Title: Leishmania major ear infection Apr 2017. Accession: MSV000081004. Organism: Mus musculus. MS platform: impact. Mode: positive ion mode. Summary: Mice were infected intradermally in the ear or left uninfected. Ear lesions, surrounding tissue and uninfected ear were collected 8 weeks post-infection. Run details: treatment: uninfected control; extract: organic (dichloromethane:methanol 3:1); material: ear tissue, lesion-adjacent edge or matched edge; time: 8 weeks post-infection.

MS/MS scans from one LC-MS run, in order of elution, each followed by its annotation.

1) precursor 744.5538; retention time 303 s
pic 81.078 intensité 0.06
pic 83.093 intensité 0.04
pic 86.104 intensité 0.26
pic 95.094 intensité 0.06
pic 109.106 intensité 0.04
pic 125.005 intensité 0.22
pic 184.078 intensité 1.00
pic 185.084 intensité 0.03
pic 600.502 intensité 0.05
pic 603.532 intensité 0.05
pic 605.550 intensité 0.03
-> The ion is C41H79NO8P+. Confidence 0.98.
Fragment ions: 600.502: C38H66NO4+; 184.078: C12H10NO+

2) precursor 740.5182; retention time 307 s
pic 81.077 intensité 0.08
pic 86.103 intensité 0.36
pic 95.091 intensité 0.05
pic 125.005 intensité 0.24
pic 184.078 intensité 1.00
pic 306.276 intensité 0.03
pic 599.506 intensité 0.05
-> The ion is C41H75NO8P+. Confidence 0.96.
Fragment ions: 599.506: C39H67O4+; 184.078: C12H10NO+

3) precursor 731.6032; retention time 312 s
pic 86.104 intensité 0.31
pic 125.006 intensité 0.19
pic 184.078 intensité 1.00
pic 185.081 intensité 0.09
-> The ion is C41H84N2O6P+. Confidence 0.99.
Fragment ions: 184.078: C12H10NO+

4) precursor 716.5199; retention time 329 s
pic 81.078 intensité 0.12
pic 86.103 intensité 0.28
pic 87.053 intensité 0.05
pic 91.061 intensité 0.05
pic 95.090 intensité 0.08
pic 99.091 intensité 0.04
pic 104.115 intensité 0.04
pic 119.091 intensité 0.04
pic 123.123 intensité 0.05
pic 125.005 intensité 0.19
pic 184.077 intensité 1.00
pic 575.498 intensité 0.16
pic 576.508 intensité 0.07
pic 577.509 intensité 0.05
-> The ion is C39H75NO8P+. Confidence 0.99.
Fragment ions: 184.077: C12H10NO+

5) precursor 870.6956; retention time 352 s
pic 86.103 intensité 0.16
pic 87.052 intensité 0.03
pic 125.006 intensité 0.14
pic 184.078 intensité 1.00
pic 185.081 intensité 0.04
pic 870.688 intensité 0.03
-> Lipid PC 42:2 (C50H96NO8P, [M+H]+); chains and positions are not fixed. Confidence 0.92.
Fragment ions: 184.078: C12H10NO+

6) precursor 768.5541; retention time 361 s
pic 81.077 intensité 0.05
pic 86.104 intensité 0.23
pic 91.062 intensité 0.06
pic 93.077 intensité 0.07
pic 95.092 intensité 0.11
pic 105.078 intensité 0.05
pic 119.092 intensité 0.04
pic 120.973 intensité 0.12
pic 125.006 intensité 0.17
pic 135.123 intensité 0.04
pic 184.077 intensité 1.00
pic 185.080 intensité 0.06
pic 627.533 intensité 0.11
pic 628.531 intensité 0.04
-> The ion is C43H79NO8P+. Class: Glycerophospholipids. Confidence 0.99.
Fragment ions: 184.077: C12H10NO+

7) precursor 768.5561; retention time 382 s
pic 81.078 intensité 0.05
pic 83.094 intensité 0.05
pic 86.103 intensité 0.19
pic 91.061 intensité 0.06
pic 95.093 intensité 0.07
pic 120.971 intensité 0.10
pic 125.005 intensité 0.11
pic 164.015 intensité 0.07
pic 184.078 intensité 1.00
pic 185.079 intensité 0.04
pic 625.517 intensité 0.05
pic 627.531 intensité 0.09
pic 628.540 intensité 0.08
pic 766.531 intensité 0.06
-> The ion is C43H79NO8P+. Confidence 0.95.
Fragment ions: 184.078: C12H10NO+
